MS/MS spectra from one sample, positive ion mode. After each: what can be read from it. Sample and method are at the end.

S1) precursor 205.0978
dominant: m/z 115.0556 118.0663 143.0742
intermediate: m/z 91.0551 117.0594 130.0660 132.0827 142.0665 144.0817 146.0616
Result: Ion C11H13N2O2+, likely [M+H]+ of C11H12N2O2; structure open. Class: Indoles and derivatives. (p = 0.86). tR 59 s.
Possible structures for C11H12N2O2 [M+H]+ (probability): Tryptophan, NC(Cc1c[nH]c2ccccc12)C(=O)O, p=16%; something else, p=84%
Fragment ions: 146.0616: C9H8NO+; 144.0817: C10H10N+; 142.0665: C10H8N+; 132.0827: C9H10N+; 130.0660: C9H8N+; 118.0663: C8H8N+; 115.0556: C9H7+; 91.0551: C7H7+

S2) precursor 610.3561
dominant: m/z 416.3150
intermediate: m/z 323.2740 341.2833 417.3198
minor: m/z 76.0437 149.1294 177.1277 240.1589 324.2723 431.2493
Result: The ion is C32H52NO10+. Class: Steroids and steroid derivatives. (p = 1.00). tR 313 s.
Fragment ions: 431.2493: C25H35O6+; 324.2723: C23H34N+; 323.2740: C24H35+; 177.1277: C12H17O+

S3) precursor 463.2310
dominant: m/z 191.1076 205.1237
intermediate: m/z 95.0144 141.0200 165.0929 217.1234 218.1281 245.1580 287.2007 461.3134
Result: The ion is C25H35O8+. (p = 0.98). tR 326 s.
Fragment ions: 287.2007: C19H27O2+; 245.1580: C16H21O2+; 217.1234: C14H17O2+; 205.1237: C13H17O2+; 191.1076: C12H15O2+; 165.0929: C10H13O2+; 141.0200: C6H5O4+; 95.0144: C5H3O2+

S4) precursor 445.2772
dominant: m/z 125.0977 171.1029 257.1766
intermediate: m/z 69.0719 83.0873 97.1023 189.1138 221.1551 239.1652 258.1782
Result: Ion C23H41O8+, likely [M+H]+ of C23H40O8; structure open. (p = 0.98). tR 359 s.
Possible structures for C23H40O8 [M+H]+ (probability): CC(C)(COC(=O)CCCCCCCC(=O)O)COC(=O)CCCCCCCC(=O)O (in silico), p=14%; O=C(O)CCCCCCCC(=O)OCCCCCOC(=O)CCCCCCCC(=O)O (in silico), p=4%; something else, p=82%
Fragment ions: 257.1766: C14H25O4+; 239.1652: C14H23O3+; 221.1551: C14H21O2+; 189.1138: C9H17O4+; 171.1029: C9H15O3+; 125.0977: C8H13O+; 97.1023: C7H13+; 83.0873: C6H11+; 69.0719: C5H9+

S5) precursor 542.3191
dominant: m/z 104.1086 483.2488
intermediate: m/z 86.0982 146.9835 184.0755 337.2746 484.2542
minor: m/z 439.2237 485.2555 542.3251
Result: The ion is C26H50NNaO7P+. Class: Glycerophospholipids. (p = 0.99). tR 375 s.
Fragment ions: 542.3251: precursor; 483.2488: C23H41NaO7P+; 439.2237: C21H37NaO6P+; 146.9835: C2H5NaO4P+; 104.1086: C5H14NO+; 86.0982: C5H12N+

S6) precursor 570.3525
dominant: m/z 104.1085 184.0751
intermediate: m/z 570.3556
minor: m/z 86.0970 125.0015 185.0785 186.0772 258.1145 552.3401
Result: Fragments are those of a lysophosphatidylcholine. Mass fits LPC 22:5, C30H52NO7P, as [M+H]+. tR 386 s.
Fragment ions: 570.3556: precursor; 125.0015: C2H6O4P+; 104.1085: C5H14NO+; 86.0970: C5H12N+

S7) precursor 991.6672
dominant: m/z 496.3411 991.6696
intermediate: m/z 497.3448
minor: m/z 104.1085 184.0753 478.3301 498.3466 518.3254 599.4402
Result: The ion is C48H101N2O14P2+. (p = 0.98). tR 388 s.
Fragment ions: 991.6696: precursor; 104.1085: C5H14NO+

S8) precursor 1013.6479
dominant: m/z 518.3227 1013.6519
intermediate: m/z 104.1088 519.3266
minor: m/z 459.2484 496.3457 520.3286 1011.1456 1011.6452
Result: The ion is C48H100N2NaO14P2+. (p = 0.99). tR 388 s.
Fragment ions: 104.1088: C5H14NO+

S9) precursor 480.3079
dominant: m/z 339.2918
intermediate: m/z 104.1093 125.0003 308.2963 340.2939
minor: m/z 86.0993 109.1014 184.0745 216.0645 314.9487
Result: The ion is C23H47NO7P+. (p = 1.00). tR 396 s.
Fragment ions: 339.2918: C21H39O3+; 308.2963: C20H38NO+; 216.0645: C5H15NO6P+; 125.0003: C2H6O4P+; 109.1014: C8H13+; 104.1093: C5H14NO+

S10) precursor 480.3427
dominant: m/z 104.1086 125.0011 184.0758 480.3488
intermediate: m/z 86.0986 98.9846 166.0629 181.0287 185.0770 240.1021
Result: The ion is C24H51NO6P+. Class: Glycerophospholipids. (p = 1.00). tR 399 s.
Fragment ions: 480.3488: precursor; 166.0629: C5H13NO3P+; 125.0011: C2H6O4P+; 104.1086: C5H14NO+; 98.9846: H4O4P+; 86.0986: C5H12N+

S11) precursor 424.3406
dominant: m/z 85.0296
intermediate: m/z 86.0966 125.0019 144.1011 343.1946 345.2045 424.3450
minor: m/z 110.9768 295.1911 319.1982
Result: The ion is C25H46NO4+. (p = 0.94). tR 400 s.
Fragment ions: 424.3450: precursor; 295.1911: C17H27O4+; 86.0966: C5H12N+; 85.0296: C4H5O2+

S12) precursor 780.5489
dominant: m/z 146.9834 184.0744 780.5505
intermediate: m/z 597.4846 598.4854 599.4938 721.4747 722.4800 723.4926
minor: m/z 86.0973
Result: The ion is C42H80NNaO8P+. (p = 0.98). tR 432 s.
Fragment ions: 780.5505: precursor; 146.9834: C2H5NaO4P+; 86.0973: C5H12N+

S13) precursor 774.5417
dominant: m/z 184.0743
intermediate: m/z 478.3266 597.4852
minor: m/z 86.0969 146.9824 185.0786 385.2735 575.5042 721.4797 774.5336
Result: The ion is C45H77NO7P+. (p = 0.91). tR 462 s.
Fragment ions: 385.2735: C18H42O6P+

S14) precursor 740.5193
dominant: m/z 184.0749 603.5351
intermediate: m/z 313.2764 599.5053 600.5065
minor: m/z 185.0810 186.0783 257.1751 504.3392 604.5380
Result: The ion is C41H75NO8P+. (p = 0.95). tR 463 s.
Fragment ions: 600.5065: C38H66NO4+; 599.5053: C39H67O4+; 313.2764: C19H37O3+; 257.1751: C14H25O4+

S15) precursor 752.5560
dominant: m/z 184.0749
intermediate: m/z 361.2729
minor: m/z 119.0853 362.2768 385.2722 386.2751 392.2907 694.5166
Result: The ion is C43H79NO7P+. (p = 0.95). tR 469 s.
Fragment ions: 386.2751: C24H36NO3+

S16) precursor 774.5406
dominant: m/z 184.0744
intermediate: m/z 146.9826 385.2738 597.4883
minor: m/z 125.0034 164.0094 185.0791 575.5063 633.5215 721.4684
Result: The ion is C45H77NO7P+. (p = 0.91). tR 487 s.
Fragment ions: 575.5063: C37H67O4+

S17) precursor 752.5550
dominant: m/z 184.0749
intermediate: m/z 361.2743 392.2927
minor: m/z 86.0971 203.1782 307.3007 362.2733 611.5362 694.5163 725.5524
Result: The ion is C43H79NO7P+. (p = 0.98). tR 500 s.
Fragment ions: 725.5524: C42H78O7P+; 392.2927: C20H43NO4P+; 362.2733: C22H36NO3+; 361.2743: C23H37O3+; 307.3007: C21H39O+; 86.0971: C5H12N+

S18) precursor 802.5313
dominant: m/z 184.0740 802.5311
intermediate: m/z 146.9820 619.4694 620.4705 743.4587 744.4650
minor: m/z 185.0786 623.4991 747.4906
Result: The ion is C44H78NNaO8P+. Class: Glycerophospholipids. (p = 0.94). tR 501 s.
Fragment ions: 146.9820: C2H5NaO4P+

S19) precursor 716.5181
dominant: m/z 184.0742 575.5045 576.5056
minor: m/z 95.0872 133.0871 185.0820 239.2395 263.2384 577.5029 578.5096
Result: The ion is C39H75NO8P+. (p = 1.00). tR 512 s.
Fragment ions: 577.5029: C33H70O5P+; 263.2384: C18H31O+; 239.2395: C16H31O+; 185.0820: C9H13O4+; 95.0872: C7H11+

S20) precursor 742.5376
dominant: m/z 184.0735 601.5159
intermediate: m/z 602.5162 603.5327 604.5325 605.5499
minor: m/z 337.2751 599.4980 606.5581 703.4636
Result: The ion is C41H77NO8P+. (p = 0.99). tR 525 s.
Fragment ions: 337.2751: C21H37O3+

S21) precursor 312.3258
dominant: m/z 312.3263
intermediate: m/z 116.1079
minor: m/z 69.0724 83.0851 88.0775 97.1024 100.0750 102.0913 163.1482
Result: Ion C20H42NO+, likely [M+H]+ of C20H41NO; structure open. (p = 0.95). tR 548 s.
Possible structures for C20H41NO [M+H]+ (probability): Icosanamide, CCCCCCCCCCCCCCCCCCCC(N)=O, p=36%; N,N-dimethyloctadecanamide, CCCCCCCCCCCCCCCCCC(=O)N(C)C, p=5%; something else, p=59%
Fragment ions: 312.3263: precursor; 163.1482: C12H19+; 116.1079: C6H14NO+; 102.0913: C5H12NO+; 97.1024: C7H13+; 88.0775: C4H10NO+; 83.0851: C6H11+

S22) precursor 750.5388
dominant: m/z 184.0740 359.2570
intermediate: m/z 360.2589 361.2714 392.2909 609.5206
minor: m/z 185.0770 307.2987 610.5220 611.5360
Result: The ion is C41H78NNaO7P+. Another ion of the same compound would help confirm this. (p = 0.98). tR 563 s.
Fragment ions: 359.2570: C21H36NaO3+; 307.2987: C19H40NaO+

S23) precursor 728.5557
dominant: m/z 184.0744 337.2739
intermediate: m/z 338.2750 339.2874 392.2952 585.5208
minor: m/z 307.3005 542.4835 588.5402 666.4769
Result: The ion is C41H79NO7P+. (p = 1.00). tR 565 s.
Fragment ions: 588.5402: C38H70NO3+; 337.2739: C21H37O3+; 307.3005: C21H39O+

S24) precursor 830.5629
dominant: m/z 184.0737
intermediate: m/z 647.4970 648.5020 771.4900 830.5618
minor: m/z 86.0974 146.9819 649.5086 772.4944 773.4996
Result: The ion is C46H82NNaO8P+. Class: Glycerophospholipids. (p = 0.94). tR 590 s.
Fragment ions: 146.9819: C2H5NaO4P+; 86.0974: C5H12N+

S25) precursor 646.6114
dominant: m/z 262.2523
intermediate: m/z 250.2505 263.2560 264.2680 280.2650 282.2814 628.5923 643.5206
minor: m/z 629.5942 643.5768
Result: Fragments are those of a ceramide. Mass fits Cer 42:3;O2, C42H79NO3, as [M+H]+. tR 602 s.
Fragment ions: 629.5942: C42H77O3+; 282.2814: C18H36NO+; 280.2650: C18H34NO+

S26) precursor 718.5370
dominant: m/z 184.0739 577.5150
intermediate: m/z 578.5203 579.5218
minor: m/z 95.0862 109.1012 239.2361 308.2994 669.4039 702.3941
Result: The ion is C39H77NO8P+. (p = 1.00). tR 605 s.
Fragment ions: 308.2994: C20H38NO+; 109.1012: C8H13+; 95.0862: C7H11+

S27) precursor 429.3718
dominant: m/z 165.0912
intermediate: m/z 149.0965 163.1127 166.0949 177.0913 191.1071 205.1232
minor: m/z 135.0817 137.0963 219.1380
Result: The ion is C29H49O2+. (p = 0.99). tR 608 s.
Possible structures (probability): Cc1c(C)c2c(c(C)c1O)C=CC(C)(CCCC(C)CCCC(C)CCCC(C)C)O2 as [M+H]+, p=12%; Tocopherylquinone, CC1=C(C)C(=O)C(CCC(C)(O)CCCC(C)CCCC(C)CCCC(C)C)=C(C)C1=O as [M+H-H2O]+, p=9%; Cc1c(C)c2c(c(C)c1O)CCC(C)(CCCC(C)CCCC(C)CCCC(C)(C)O)O2 as [M+H-H2O]+, p=4%; 13-hydroxy-alpha-tocopherol, Cc1c(C)c2c(c(C)c1O)CCC(C)(CCCC(C)CCCC(C)CCCC(C)CO)O2 as [M+H-H2O]+, p=3%; something else, p=72%
Fragment ions: 219.1380: C14H19O2+; 205.1232: C13H17O2+; 191.1071: C12H15O2+; 177.0913: C11H13O2+; 165.0912: C10H13O2+; 163.1127: C11H15O+; 149.0965: C10H13O+; 137.0963: C9H13O+; 135.0817: C9H11O+

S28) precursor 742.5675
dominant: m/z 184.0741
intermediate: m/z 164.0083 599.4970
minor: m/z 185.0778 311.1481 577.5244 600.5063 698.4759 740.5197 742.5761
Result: Ion C42H81NO7P+, likely [M+H]+ of C42H80NO7P; structure open. (p = 0.93). tR 609 s.
Fragment ions: 742.5761: precursor; 577.5244: C37H69O4+

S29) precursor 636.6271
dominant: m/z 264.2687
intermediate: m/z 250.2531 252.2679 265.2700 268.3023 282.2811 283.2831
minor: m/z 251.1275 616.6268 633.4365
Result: Fragments are those of a ceramide. Mass fits Cer 18:1;O2/23:0, C41H81NO3, as [M+H]+. Double-bond positions are not determined. tR 620 s.
Fragment ions: 282.2811: C18H36NO+; 268.3023: C18H38N+; 264.2687: C18H34N+; 250.2531: C17H32N+

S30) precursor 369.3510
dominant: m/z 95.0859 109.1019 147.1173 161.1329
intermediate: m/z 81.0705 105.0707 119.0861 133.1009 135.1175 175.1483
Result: The ion is C27H45+. (p = 1.00). tR 630 s.
Fragment ions: 175.1483: C13H19+; 161.1329: C12H17+; 147.1173: C11H15+; 135.1175: C10H15+; 119.0861: C9H11+; 109.1019: C8H13+; 105.0707: C8H9+; 95.0859: C7H11+; 81.0705: C6H9+

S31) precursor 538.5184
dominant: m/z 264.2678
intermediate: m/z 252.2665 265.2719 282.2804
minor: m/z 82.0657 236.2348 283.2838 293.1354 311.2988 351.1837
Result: Fragments are those of a ceramide. Mass fits Cer 18:1;O2/16:0, C34H67NO3, as [M+H]+. tR 648 s.
Fragment ions: 282.2804: C18H36NO+; 82.0657: C5H8N+

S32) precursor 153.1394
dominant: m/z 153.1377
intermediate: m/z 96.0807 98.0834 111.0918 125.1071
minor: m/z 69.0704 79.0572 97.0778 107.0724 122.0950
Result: Formula C9H16N2, ion [M+H]+. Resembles 1,8-Diazabicyclo[5.4.0]undec-7-ene (C1CCC2=NCCCN2CC1) but not peak for peak; possibly an isomer. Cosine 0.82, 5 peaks. tR 729 s.
Fragment ions: 125.1071: C7H13N2+; 111.0918: C6H11N2+; 96.0807: C6H10N+; 69.0704: C5H9+

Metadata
Sample origin: Homo sapiens
Instrument: maXis
Study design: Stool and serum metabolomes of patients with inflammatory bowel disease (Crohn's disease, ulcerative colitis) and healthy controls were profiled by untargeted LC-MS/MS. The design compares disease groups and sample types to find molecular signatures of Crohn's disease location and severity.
Material: blood serum
Clinical group: inflammatory bowel disease
Project: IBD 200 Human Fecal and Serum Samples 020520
Tags: human, fecal, IBD
